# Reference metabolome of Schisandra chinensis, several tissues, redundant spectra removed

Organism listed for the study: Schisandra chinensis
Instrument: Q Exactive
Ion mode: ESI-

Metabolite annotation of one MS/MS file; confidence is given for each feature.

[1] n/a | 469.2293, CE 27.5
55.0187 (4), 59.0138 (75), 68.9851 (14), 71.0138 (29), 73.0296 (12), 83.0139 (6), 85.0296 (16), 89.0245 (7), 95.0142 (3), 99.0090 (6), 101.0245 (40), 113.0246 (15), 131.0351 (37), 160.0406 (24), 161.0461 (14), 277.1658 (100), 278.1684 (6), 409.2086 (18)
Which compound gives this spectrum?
Ion formula C20H37O12-; adduct and structure open.
Peak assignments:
- 409.2086 C18H33O10- (C2H4O2 lost)
- 277.1658 C13H25O6-
- 161.0461 C6H9O5-
- 131.0351 C5H7O4-
- 113.0246 C5H5O3-
- 101.0245 C4H5O3-
- 99.0090 C4H3O3-
- 89.0245 C3H5O3-
- 85.0296 C4H5O2-
- 83.0139 C4H3O2-
- 73.0296 C3H5O2-
- 71.0138 C3H3O2-
- 59.0138 C2H3O2-

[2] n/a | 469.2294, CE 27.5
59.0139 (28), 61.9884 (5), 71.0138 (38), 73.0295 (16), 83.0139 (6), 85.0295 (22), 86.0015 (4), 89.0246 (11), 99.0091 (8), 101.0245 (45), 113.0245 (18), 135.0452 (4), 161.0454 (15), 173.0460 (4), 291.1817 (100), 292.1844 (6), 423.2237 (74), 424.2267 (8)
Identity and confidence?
[M+HCOO]- of C19H36O10. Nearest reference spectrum 2-octoxy-6-[[(2S,3R,4S,5R)-3,4,5-trihydroxyoxan-2-yl]oxymethyl]oxane-3,4,5-triol, CCCCCCCCOC1OC(COC2OCC(O)C(O)C2O)C(O)C(O)C1O; the fit is partial, so an isomer is as likely.
Peak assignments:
- 423.2237 C19H35O10- (CH2O2 lost)
- 291.1817 C14H27O6-
- 161.0454 C6H9O5-
- 113.0245 C5H5O3-
- 101.0245 C4H5O3-
- 99.0091 C4H3O3-
- 89.0246 C3H5O3-
- 85.0295 C4H5O2-
- 83.0139 C4H3O2-
- 73.0295 C3H5O2-
- 71.0138 C3H3O2-
- 59.0139 C2H3O2-

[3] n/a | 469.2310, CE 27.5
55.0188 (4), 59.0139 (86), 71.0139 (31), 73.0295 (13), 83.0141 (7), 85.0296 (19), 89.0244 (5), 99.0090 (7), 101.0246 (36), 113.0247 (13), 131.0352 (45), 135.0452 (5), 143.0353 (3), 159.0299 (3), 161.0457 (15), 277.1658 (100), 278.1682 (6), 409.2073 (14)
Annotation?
Ion formula C20H37O12-; adduct and structure open. Class: Fatty Acyls.
Peak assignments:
- 409.2073 C18H33O10- (C2H4O2 lost)
- 277.1658 C13H25O6-
- 161.0457 C6H9O5-
- 135.0452 C8H7O2-
- 131.0352 C5H7O4-
- 113.0247 C5H5O3-
- 101.0246 C4H5O3-
- 99.0090 C4H3O3-
- 89.0244 C3H5O3-
- 85.0296 C4H5O2-
- 83.0141 C4H3O2-
- 73.0295 C3H5O2-
- 71.0139 C3H3O2-
- 59.0139 C2H3O2-

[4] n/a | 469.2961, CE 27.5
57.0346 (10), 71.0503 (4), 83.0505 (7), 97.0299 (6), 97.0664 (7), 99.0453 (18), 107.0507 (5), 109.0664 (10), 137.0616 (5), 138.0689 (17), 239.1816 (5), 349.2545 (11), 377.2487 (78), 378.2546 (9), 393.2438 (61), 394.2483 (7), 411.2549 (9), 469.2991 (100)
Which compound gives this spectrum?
Likely formula C29H42O5 ([M-H]-, ion C29H41O5-).
Peak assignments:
- 469.2991 precursor
- 411.2549 C26H35O4- (C3H6O lost)
- 393.2438 C26H33O3- (C3H8O2 lost)
- 377.2487 C26H33O2- (C3H8O3 lost)
- 349.2545 C25H33O-
- 239.1816 C18H23-
- 138.0689 C8H10O2-•
- 137.0616 C8H9O2-
- 109.0664 C7H9O-
- 107.0507 C7H7O-
- 99.0453 C5H7O2-
- 97.0664 C6H9O-
- 97.0299 C5H5O2-
- 83.0505 C5H7O-
- 71.0503 C4H7O-
- 57.0346 C3H5O-

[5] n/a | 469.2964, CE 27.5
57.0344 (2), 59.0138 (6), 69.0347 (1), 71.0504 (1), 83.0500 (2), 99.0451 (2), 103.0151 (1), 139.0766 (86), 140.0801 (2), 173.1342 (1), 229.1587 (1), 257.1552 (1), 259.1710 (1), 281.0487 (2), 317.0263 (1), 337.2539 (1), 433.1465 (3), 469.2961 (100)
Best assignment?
Ion formula C29H41O5-; adduct and structure open.
Peak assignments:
- 469.2961 precursor
- 139.0766 C8H11O2-
- 59.0138 C2H3O2-

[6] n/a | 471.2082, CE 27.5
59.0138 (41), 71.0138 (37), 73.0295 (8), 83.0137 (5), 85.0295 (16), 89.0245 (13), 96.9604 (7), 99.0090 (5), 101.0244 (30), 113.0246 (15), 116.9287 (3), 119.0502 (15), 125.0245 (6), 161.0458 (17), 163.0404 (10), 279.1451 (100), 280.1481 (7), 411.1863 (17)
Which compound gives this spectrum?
Ion formula C19H35O13-; adduct and structure open. Class: Fatty Acyls.
Peak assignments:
- 279.1451 C12H23O7-
- 163.0404 C9H7O3-
- 161.0458 C6H9O5-
- 125.0245 C6H5O3-
- 119.0502 C8H7O-
- 113.0246 C5H5O3-
- 101.0244 C4H5O3-
- 99.0090 C4H3O3-
- 89.0245 C3H5O3-
- 85.0295 C4H5O2-
- 83.0137 C4H3O2-
- 73.0295 C3H5O2-
- 71.0138 C3H3O2-
- 59.0138 C2H3O2-

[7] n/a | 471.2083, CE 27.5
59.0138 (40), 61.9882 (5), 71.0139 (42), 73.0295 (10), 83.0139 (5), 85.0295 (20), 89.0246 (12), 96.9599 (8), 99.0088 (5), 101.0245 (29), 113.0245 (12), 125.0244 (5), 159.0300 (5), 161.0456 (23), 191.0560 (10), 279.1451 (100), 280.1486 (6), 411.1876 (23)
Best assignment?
Ion formula C19H35O13-; adduct and structure open.
Peak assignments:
- 411.1876 C17H31O11- (C2H4O2 lost)
- 279.1451 C12H23O7-
- 191.0560 C7H11O6-
- 161.0456 C6H9O5-
- 159.0300 C6H7O5-
- 125.0244 C6H5O3-
- 113.0245 C5H5O3-
- 101.0245 C4H5O3-
- 99.0088 C4H3O3-
- 89.0246 C3H5O3-
- 85.0295 C4H5O2-
- 83.0139 C4H3O2-
- 73.0295 C3H5O2-
- 71.0139 C3H3O2-
- 59.0138 C2H3O2-

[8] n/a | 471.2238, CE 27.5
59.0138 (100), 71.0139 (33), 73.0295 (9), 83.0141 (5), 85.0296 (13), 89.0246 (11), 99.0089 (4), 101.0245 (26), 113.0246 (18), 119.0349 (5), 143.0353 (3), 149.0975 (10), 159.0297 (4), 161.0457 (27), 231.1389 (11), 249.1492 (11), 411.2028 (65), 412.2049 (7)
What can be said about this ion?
Ion formula C23H35O10-; adduct and structure open.
Peak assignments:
- 411.2028 C21H31O8- (C2H4O2 lost)
- 249.1492 C15H21O3-
- 231.1389 C15H19O2-
- 161.0457 C6H9O5-
- 149.0975 C10H13O-
- 119.0349 C4H7O4-
- 113.0246 C5H5O3-
- 101.0245 C4H5O3-
- 89.0246 C3H5O3-
- 85.0296 C4H5O2-
- 83.0141 C4H3O2-
- 73.0295 C3H5O2-
- 71.0139 C3H3O2-
- 59.0138 C2H3O2-

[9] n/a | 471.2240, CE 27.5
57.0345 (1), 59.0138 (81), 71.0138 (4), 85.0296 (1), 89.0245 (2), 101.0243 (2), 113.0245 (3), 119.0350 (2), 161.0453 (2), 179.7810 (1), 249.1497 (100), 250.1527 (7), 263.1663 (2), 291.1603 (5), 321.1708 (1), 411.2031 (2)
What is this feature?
Ion formula C23H35O10-; adduct and structure open.
Peak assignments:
- 291.1603 C17H23O4-
- 249.1497 C15H21O3-
- 59.0138 C2H3O2-

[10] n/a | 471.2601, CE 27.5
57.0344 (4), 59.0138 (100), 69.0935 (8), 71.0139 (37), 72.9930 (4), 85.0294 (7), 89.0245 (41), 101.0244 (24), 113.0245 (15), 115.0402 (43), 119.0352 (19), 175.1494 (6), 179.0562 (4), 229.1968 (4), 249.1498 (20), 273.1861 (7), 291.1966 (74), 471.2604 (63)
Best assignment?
Likely formula C24H40O9 ([M-H]-, ion C24H39O9-).
Peak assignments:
- 471.2604 precursor
- 291.1966 C18H27O3-
- 273.1861 C18H25O2-
- 249.1498 C15H21O3-
- 229.1968 C17H25-
- 175.1494 C13H19-
- 119.0352 C4H7O4-
- 115.0402 C5H7O3-
- 113.0245 C5H5O3-
- 101.0244 C4H5O3-
- 89.0245 C3H5O3-
- 85.0294 C4H5O2-
- 71.0139 C3H3O2-
- 59.0138 C2H3O2-
Chance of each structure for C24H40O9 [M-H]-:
- CCCCCC(C=CC1CCC(=O)C1CCCCC(=O)O)OC1OC(CO)C(O)C(O)C1O (in silico) 0.09
- CCC=CCC1C(=O)CC(OC2OC(CO)C(O)C(O)C2O)C1CCCCCCCC(=O)O (in silico) 0.03
- something else 0.88

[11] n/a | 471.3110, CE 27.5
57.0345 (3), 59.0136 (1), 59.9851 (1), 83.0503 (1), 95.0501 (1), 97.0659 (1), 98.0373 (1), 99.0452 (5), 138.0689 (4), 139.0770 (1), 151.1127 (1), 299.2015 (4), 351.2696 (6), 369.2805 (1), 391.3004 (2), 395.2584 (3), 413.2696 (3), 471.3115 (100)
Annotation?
Likely formula C29H44O5 ([M-H]-, ion C29H43O5-).
Peak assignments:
- 471.3115 precursor
- 413.2696 C26H37O4- (C3H6O lost)
- 391.3004 C28H39O- (CH4O4 lost)
- 369.2805 C25H37O2-
- 351.2696 C25H35O-
- 299.2015 C20H27O2-
- 151.1127 C10H15O-
- 139.0770 C8H11O2-
- 138.0689 C8H10O2-•
- 99.0452 C5H7O2-
- 97.0659 C6H9O-
- 95.0501 C6H7O-
- 83.0503 C5H7O-
- 59.0136 C2H3O2-
- 57.0345 C3H5O-

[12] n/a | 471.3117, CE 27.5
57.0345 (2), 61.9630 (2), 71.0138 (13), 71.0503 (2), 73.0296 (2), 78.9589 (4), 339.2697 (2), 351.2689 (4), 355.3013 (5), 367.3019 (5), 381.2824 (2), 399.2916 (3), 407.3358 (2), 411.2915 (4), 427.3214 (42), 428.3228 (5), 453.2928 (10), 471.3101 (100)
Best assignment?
Ion formula C29H43O5-; adduct and structure open.
Peak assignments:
- 471.3101 precursor
- 427.3214 C28H43O3- (CO2 lost)
- 411.2915 C27H39O3- (C2H4O2 lost)
- 399.2916 C26H39O3- (C3H4O2 lost)
- 367.3019 C26H39O-
- 355.3013 C25H39O-
- 351.2689 C25H35O-
- 339.2697 C24H35O-
- 73.0296 C3H5O2-
- 71.0503 C4H7O-
- 71.0138 C3H3O2-
- 57.0345 C3H5O-
Chance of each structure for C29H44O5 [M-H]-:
- Camphoratin B, C=C(CCC(C)C1CCC2C3=C(C(=O)CC21C)C1(C)CCC(O)C(C)C1CC3O)C(C)C(=O)O 0.18
- CC(CCCC(C(=O)O)C(=O)O)C1CC=C2C3=C(CCC21C)C1(C)CCC(O)C(C)(C)C1CC3 0.06
- CC(=O)C1CCC2(C(=O)O)CCC3(C)C(CCC4C5(C)CCC(=O)C(C)(C)C5CC(O)C43C)C12 0.03
- something else 0.73

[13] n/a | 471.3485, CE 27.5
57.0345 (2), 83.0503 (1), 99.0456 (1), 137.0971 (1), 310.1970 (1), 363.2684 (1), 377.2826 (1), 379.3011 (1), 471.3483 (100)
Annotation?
Ion formula C30H47O4-; adduct and structure open.
Peak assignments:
- 471.3483 precursor
- 379.3011 C27H39O- (C3H8O3 lost)
- 137.0971 C9H13O-
- 99.0456 C5H7O2-
- 83.0503 C5H7O-
- 57.0345 C3H5O-

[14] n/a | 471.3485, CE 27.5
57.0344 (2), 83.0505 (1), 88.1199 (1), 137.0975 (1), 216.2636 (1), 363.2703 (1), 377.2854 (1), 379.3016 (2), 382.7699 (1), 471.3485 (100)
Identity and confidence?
Ion formula C30H47O4-; adduct and structure open.
Peak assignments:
- 471.3485 precursor
- 379.3016 C27H39O- (C3H8O3 lost)
- 377.2854 C27H37O- (C3H10O3 lost)
- 137.0975 C9H13O-
- 83.0505 C5H7O-
- 57.0344 C3H5O-

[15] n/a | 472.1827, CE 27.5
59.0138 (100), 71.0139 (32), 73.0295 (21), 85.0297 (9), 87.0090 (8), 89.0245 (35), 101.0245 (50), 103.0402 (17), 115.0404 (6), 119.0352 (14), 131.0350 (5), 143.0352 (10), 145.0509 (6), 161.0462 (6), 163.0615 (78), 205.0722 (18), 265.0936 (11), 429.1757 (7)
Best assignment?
Likely formula C21H31NO11 ([M-H]-, ion C21H30NO11-).
Peak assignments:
- 265.0936 C10H17O8-
- 205.0722 C8H13O6-
- 163.0615 C6H11O5-
- 161.0462 C6H9O5-
- 145.0509 C6H9O4-
- 143.0352 C6H7O4-
- 131.0350 C5H7O4-
- 119.0352 C4H7O4-
- 115.0404 C5H7O3-
- 103.0402 C4H7O3-
- 101.0245 C4H5O3-
- 89.0245 C3H5O3-
- 87.0090 C3H3O3-
- 85.0297 C4H5O2-
- 73.0295 C3H5O2-
- 71.0139 C3H3O2-
- 59.0138 C2H3O2-

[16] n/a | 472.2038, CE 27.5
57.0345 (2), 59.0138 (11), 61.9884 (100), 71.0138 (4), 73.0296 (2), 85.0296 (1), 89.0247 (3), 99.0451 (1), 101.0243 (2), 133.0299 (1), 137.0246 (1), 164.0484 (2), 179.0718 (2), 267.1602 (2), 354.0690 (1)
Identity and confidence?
Formula only (level 4): ion C18H34NO13-; adduct uncertain.
Peak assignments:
- 59.0138 C2H3O2-

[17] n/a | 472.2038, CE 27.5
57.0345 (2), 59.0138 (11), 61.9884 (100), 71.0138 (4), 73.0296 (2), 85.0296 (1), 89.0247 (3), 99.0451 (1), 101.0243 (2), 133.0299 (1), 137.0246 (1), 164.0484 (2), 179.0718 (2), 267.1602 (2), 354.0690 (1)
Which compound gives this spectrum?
The ion is best explained as C18H34NO13-.
Peak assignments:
- 59.0138 C2H3O2-

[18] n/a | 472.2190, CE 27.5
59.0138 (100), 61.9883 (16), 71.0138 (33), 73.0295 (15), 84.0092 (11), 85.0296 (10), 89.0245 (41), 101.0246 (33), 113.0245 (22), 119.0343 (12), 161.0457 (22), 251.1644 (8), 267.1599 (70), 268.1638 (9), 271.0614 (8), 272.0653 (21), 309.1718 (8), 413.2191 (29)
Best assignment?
Ion formula C22H34NO10-; adduct and structure open.
Peak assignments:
- 413.2191 C21H33O8- (CHNO2 lost)
- 309.1718 C17H25O5-
- 267.1599 C15H23O4-
- 161.0457 C6H9O5-
- 119.0343 C4H7O4-
- 113.0245 C5H5O3-
- 101.0246 C4H5O3-
- 89.0245 C3H5O3-
- 85.0296 C4H5O2-
- 84.0092 C3H2NO2-
- 73.0295 C3H5O2-
- 71.0138 C3H3O2-
- 59.0138 C2H3O2-

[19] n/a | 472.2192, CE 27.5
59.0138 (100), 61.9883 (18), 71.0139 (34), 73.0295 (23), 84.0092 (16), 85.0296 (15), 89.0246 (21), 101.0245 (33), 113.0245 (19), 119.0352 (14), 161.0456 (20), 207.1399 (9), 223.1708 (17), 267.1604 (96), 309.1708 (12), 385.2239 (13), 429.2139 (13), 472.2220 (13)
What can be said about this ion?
Ion formula C22H34NO10-; adduct and structure open.
Peak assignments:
- 472.2220 precursor
- 429.2139 C21H33O9- (HNCO lost)
- 385.2239 C20H33O7- (C2HNO3 lost)
- 309.1708 C17H25O5-
- 267.1604 C15H23O4-
- 223.1708 C14H23O2-
- 207.1399 C13H19O2-
- 161.0456 C6H9O5-
- 119.0352 C4H7O4-
- 113.0245 C5H5O3-
- 101.0245 C4H5O3-
- 89.0246 C3H5O3-
- 85.0296 C4H5O2-
- 84.0092 C3H2NO2-
- 73.0295 C3H5O2-
- 71.0139 C3H3O2-
- 59.0138 C2H3O2-

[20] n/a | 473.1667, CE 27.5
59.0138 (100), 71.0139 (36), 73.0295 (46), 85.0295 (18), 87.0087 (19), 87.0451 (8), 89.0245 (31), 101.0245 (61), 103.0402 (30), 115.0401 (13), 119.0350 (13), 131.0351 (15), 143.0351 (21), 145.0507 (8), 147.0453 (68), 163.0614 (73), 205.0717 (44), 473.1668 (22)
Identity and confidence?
Likely formula C21H30O12 ([M-H]-, ion C21H29O12-).
Peak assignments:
- 473.1668 precursor
- 205.0717 C8H13O6-
- 163.0614 C6H11O5-
- 147.0453 C9H7O2-
- 145.0507 C6H9O4-
- 143.0351 C6H7O4-
- 131.0351 C5H7O4-
- 119.0350 C4H7O4-
- 115.0401 C5H7O3-
- 103.0402 C4H7O3-
- 101.0245 C4H5O3-
- 89.0245 C3H5O3-
- 87.0451 C4H7O2-
- 87.0087 C3H3O3-
- 85.0295 C4H5O2-
- 73.0295 C3H5O2-
- 71.0139 C3H3O2-
- 59.0138 C2H3O2-

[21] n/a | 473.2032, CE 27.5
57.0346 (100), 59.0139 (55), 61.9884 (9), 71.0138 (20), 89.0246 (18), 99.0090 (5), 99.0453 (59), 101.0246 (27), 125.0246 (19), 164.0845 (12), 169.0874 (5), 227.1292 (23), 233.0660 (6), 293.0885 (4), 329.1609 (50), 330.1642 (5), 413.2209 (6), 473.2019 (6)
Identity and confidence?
Likely formula C22H34O11 ([M-H]-, ion C22H33O11-).
Peak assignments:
- 473.2019 precursor
- 329.1609 C16H25O7-
- 293.0885 C11H17O9-
- 227.1292 C12H19O4-
- 169.0874 C9H13O3-
- 164.0845 C10H12O2-•
- 125.0246 C6H5O3-
- 101.0246 C4H5O3-
- 99.0453 C5H7O2-
- 99.0090 C4H3O3-
- 89.0246 C3H5O3-
- 71.0138 C3H3O2-
- 59.0139 C2H3O2-
- 57.0346 C3H5O-

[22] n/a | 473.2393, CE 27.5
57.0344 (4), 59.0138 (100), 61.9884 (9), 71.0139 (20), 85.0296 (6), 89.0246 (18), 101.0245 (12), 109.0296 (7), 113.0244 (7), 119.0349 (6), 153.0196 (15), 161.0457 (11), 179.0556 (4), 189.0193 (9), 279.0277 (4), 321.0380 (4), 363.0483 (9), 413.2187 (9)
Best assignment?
Likely formula C23H38O10 ([M-H]-, ion C23H37O10-). Class: Prenol lipids.
Peak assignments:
- 413.2187 C21H33O8- (C2H4O2 lost)
- 161.0457 C6H9O5-
- 153.0196 C7H5O4-
- 119.0349 C4H7O4-
- 113.0244 C5H5O3-
- 109.0296 C6H5O2-
- 101.0245 C4H5O3-
- 89.0246 C3H5O3-
- 85.0296 C4H5O2-
- 71.0139 C3H3O2-
- 59.0138 C2H3O2-

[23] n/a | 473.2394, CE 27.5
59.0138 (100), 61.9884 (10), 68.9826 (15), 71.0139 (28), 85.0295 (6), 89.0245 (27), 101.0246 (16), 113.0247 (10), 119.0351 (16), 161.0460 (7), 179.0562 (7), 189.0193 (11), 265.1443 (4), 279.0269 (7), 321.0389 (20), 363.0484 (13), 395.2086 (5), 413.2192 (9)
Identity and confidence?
Ion formula C23H37O10-; adduct and structure open.
Peak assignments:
- 413.2192 C21H33O8- (C2H4O2 lost)
- 395.2086 C21H31O7- (C2H6O3 lost)
- 265.1443 C15H21O4-
- 179.0562 C6H11O6-
- 161.0460 C6H9O5-
- 119.0351 C4H7O4-
- 113.0247 C5H5O3-
- 101.0246 C4H5O3-
- 89.0245 C3H5O3-
- 85.0295 C4H5O2-
- 71.0139 C3H3O2-
- 59.0138 C2H3O2-

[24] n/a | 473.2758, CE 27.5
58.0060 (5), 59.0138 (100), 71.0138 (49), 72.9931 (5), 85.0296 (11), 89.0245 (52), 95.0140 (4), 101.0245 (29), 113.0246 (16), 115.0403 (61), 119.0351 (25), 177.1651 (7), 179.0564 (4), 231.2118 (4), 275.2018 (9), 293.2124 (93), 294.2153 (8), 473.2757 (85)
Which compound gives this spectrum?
Likely formula C24H42O9 ([M-H]-, ion C24H41O9-).
Peak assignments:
- 473.2757 precursor
- 293.2124 C18H29O3-
- 275.2018 C18H27O2-
- 231.2118 C17H27-
- 179.0564 C6H11O6-
- 177.1651 C13H21-
- 119.0351 C4H7O4-
- 115.0403 C5H7O3-
- 113.0246 C5H5O3-
- 101.0245 C4H5O3-
- 89.0245 C3H5O3-
- 85.0296 C4H5O2-
- 72.9931 C2HO3-
- 71.0138 C3H3O2-
- 59.0138 C2H3O2-

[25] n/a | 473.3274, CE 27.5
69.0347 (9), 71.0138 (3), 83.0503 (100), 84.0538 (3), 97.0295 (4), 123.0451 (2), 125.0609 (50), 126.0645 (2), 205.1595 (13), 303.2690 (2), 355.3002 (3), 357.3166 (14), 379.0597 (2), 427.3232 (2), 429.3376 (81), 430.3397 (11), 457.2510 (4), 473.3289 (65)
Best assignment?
Likely formula C29H46O5 ([M-H]-, ion C29H45O5-).
Peak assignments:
- 473.3289 precursor
- 429.3376 C28H45O3- (CO2 lost)
- 357.3166 C25H41O-
- 205.1595 C14H21O-
- 125.0609 C7H9O2-
- 97.0295 C5H5O2-
- 83.0503 C5H7O-
- 69.0347 C4H5O-

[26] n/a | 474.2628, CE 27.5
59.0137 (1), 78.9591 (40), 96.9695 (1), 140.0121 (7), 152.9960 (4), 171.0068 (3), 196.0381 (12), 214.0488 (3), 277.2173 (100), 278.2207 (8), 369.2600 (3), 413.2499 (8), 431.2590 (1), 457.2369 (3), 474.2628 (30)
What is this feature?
Lipid: LPE 18:3 (C23H42NO7P, [M-H]-).
Peak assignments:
- 474.2628 precursor
- 277.2173 C18H29O2-
- 196.0381 C5H11NO5P-
- 152.9960 C3H6O5P-
- 140.0121 C2H7NO4P-
- 78.9591 O3P-

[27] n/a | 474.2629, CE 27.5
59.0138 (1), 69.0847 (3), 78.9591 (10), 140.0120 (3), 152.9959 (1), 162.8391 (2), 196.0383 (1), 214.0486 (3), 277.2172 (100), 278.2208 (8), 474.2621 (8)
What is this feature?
Lipid: LPE 18:3 (C23H42NO7P, [M-H]-). Double-bond position and branching are not determined.
Peak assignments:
- 474.2621 precursor
- 277.2172 C18H29O2-
- 78.9591 O3P-

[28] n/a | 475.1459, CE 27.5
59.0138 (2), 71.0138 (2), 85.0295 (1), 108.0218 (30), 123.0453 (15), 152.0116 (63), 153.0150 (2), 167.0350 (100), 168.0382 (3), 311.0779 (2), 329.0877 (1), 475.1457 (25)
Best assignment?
Ion formula C20H27O13-; adduct and structure open. Class: Tannins.
Peak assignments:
- 475.1457 precursor
- 167.0350 C8H7O4-
- 152.0116 C7H4O4-•
- 123.0453 C7H7O2-
- 108.0218 C6H4O2-•

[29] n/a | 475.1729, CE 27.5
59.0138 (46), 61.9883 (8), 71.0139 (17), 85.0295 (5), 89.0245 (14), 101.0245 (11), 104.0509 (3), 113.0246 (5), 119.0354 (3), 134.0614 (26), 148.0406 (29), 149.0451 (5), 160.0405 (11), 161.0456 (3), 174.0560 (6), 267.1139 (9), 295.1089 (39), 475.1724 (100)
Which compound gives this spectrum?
Ion formula C23H27N2O9-; adduct and structure open.
Peak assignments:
- 475.1724 precursor
- 295.1089 C17H15N2O3-
- 267.1139 C16H15N2O2-
- 174.0560 C10H8NO2-
- 160.0405 C9H6NO2-
- 148.0406 C8H6NO2-
- 134.0614 C8H8NO-
- 119.0354 C4H7O4-
- 113.0246 C5H5O3-
- 104.0509 C7H6N-
- 101.0245 C4H5O3-
- 89.0245 C3H5O3-
- 85.0295 C4H5O2-
- 71.0139 C3H3O2-
- 59.0138 C2H3O2-
